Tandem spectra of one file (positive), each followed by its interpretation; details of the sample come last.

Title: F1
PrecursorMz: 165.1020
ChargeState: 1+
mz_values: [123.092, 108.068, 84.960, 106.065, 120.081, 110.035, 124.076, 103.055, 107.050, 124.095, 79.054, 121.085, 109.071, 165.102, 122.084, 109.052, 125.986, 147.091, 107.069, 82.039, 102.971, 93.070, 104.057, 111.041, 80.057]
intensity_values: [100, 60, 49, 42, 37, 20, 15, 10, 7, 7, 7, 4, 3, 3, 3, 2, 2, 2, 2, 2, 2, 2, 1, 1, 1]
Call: Likely formula C9H12N2O ([M+H]+, ion C9H13N2O+). Class: Benzene and substituted derivatives. Retention 4.3 min.
Fragment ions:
- m/z 79.054 C6H7+ (loss of C3H6N2O)
- m/z 103.055 C8H7+ (loss of CH6N2O)
- m/z 106.065 C7H8N+ (loss of C2H5NO)
- m/z 107.050 C7H7O+ (loss of C2H6N2)
- m/z 108.068 C6H8N2+•
- m/z 120.081 C8H10N+ (loss of CH3NO)
- m/z 123.092 C7H11N2+ (loss of C2H2O)
- m/z 124.076 C7H10NO+ (loss of C2H3N)
- m/z 165.102 precursor
Structure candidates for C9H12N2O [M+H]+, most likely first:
- N-(3-amino-4-methylphenyl)acetamide, CC(=O)Nc1ccc(C)c(N)c1: 0.06
- N-(5-amino-2-methylphenyl)acetamide, CC(=O)Nc1cc(N)ccc1C: 0.06
- something else: 0.88

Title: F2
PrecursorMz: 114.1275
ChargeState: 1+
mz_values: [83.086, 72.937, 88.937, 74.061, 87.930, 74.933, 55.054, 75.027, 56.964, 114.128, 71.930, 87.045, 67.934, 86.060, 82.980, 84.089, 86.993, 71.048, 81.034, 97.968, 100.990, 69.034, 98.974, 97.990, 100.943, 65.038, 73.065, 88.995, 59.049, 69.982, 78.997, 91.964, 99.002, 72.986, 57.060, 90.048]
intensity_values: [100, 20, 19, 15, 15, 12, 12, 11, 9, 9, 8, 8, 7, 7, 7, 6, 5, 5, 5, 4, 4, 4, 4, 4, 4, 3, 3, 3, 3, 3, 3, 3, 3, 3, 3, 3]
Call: Ion formula C7H16N+; adduct and structure open. Class: Organonitrogen compounds. Retention 4.3 min.
Fragment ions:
- m/z 55.054 C4H7+ (loss of C3H9N)
- m/z 83.086 C6H11+ (loss of CH5N)
- m/z 114.128 precursor

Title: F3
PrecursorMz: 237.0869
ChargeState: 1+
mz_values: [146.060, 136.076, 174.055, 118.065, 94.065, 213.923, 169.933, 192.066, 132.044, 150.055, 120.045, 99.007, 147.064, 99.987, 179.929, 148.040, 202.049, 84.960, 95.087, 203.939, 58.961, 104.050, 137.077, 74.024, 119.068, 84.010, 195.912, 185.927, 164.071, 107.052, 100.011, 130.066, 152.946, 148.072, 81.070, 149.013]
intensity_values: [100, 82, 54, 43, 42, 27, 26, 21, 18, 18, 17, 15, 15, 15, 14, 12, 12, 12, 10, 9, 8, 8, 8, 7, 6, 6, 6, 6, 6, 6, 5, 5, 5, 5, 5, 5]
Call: [M+H]+ of C11H12N2O4. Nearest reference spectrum Formylkynurenine, NC(CC(=O)c1ccccc1NC=O)C(=O)O; the fit is partial, so an isomer is as likely. (Organooxygen compounds). Retention 4.5 min.
Fragment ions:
- m/z 74.024 C2H4NO2+
- m/z 94.065 C6H8N+
- m/z 99.007 C4H3O3+
- m/z 104.050 C7H6N+
- m/z 118.065 C8H8N+
- m/z 120.045 C7H6NO+
- m/z 132.044 C8H6NO+
- m/z 136.076 C8H10NO+
- m/z 146.060 C9H8NO+ (loss of C2H5NO3)
- m/z 148.040 C8H6NO2+ (loss of C3H7NO2)
- m/z 150.055 C8H8NO2+ (loss of C3H5NO2)
- m/z 164.071 C9H10NO2+ (loss of C2H3NO2)
- m/z 174.055 C10H8NO2+ (loss of CH5NO2)
- m/z 192.066 C10H10NO3+ (loss of CH3NO)
- m/z 202.049 C11H8NO3+ (loss of H2O + NH3)

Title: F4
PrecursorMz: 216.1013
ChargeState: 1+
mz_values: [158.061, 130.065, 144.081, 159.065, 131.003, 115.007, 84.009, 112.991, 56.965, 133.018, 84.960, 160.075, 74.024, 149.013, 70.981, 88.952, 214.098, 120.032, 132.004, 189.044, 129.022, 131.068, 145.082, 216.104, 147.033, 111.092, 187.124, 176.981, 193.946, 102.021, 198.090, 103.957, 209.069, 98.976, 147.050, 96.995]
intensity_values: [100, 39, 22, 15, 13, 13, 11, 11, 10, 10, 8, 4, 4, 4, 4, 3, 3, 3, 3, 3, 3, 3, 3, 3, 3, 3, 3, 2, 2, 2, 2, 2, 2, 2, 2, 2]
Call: Likely formula C13H13NO2 ([M+H]+, ion C13H14NO2+). Retention 4.9 min.
Fragment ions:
- m/z 74.024 C2H4NO2+
- m/z 84.009 C3H2NO2+
- m/z 130.065 C9H8N+ (loss of C4H6O2)
- m/z 144.081 C10H10N+ (loss of C3H4O2)
- m/z 158.061 C10H8NO+ (loss of C3H6O)
- m/z 160.075 C10H10NO+ (loss of C3H4O)

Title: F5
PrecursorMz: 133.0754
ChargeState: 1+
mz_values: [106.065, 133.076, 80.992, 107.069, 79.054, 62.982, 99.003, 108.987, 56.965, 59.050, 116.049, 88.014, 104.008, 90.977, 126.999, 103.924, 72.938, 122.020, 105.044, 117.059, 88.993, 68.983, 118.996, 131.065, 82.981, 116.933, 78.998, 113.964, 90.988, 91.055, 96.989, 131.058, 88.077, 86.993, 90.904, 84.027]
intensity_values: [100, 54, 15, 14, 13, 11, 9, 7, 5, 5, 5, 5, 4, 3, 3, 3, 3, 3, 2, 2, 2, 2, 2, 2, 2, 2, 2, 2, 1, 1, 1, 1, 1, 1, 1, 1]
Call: Likely formula C8H8N2 ([M+H]+, ion C8H9N2+). Retention 5.0 min.
Fragment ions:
- m/z 79.054 C6H7+ (loss of C2H2N2)
- m/z 106.065 C7H8N+ (loss of HCN)
- m/z 116.049 C8H6N+ (loss of NH3)
- m/z 133.076 precursor
Structure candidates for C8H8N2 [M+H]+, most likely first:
- 1H-indol-3-amine, Nc1c[nH]c2ccccc12: 0.13
- something else: 0.87

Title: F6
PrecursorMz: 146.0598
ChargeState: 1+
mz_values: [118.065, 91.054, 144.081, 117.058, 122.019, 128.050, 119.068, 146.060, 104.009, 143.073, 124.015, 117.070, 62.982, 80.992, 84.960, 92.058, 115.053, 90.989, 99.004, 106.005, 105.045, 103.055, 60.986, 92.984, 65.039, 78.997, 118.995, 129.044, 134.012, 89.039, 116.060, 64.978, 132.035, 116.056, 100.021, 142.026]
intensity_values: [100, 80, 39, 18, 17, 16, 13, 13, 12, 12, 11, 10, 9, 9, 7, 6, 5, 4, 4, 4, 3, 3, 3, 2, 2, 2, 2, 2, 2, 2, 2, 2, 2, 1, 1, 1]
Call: Ion formula C9H8NO+; adduct and structure open. Possibly formed in the source. Retention 5.7 min.
Fragment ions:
- m/z 91.054 C7H7+ (loss of C2HNO)
- m/z 117.058 C8H7N+•
- m/z 118.065 C8H8N+ (loss of CO)
- m/z 128.050 C9H6N+ (loss of H2O)
- m/z 146.060 precursor

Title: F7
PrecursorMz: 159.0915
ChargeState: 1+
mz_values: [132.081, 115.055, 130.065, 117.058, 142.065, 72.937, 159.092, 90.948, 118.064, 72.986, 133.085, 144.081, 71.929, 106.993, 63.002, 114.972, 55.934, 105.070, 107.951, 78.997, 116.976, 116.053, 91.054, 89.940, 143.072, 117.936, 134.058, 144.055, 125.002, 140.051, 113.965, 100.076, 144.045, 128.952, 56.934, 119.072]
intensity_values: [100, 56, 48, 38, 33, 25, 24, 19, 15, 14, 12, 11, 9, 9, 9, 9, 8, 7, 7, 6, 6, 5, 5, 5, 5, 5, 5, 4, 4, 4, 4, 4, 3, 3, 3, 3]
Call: Likely formula C10H10N2 ([M+H]+, ion C10H11N2+). Retention 5.7 min.
Fragment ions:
- m/z 91.054 C7H7+ (loss of C3H4N2)
- m/z 105.070 C8H9+ (loss of C2H2N2)
- m/z 115.055 C9H7+ (loss of CH4N2)
- m/z 117.058 C8H7N+•
- m/z 118.064 C8H8N+ (loss of C2H3N)
- m/z 130.065 C9H8N+ (loss of CH3N)
- m/z 132.081 C9H10N+ (loss of HCN)
- m/z 142.065 C10H8N+ (loss of NH3)
- m/z 159.092 precursor
Structure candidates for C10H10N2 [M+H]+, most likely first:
- 1,2,3,4-tetrahydropyrrolo[2,3-b]indole, c1ccc2c3c([nH]c2c1)NCC3: 0.18
- 4-(1H-pyridin-4-ylidene)-1H-pyridine, C1=CC(=C2C=CNC=C2)C=CN1: 0.07
- 3-(aziridin-2-yl)-1H-indole, c1ccc2c(C3CN3)c[nH]c2c1: 0.05
- 1,2,3,4-tetrahydropyrrolo[3,4-b]indole, c1ccc2c3c([nH]c2c1)CNC3: 0.05
- 2-(1H-indol-3-yl)ethanimine, N=CCc1c[nH]c2ccccc12: 0.04
- something else: 0.61

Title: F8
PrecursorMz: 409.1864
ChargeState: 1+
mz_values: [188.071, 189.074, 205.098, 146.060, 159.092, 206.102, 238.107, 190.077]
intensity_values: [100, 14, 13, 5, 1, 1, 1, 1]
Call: Ion formula C22H25N4O4+; adduct and structure open. Retention 5.7 min.
Fragment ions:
- m/z 146.060 C9H8NO+
- m/z 188.071 C11H10NO2+
- m/z 205.098 C11H13N2O2+
Structure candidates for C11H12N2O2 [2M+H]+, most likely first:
- Tryptophan, NC(Cc1c[nH]c2ccccc12)C(=O)O: 0.30
- something else: 0.70

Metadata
Organism or sample type: Pseudomonas aurantiaca
Mass spectrometer: maXis
Preparation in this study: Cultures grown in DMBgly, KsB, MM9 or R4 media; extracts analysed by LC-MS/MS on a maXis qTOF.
Strain: PB-St2
Title: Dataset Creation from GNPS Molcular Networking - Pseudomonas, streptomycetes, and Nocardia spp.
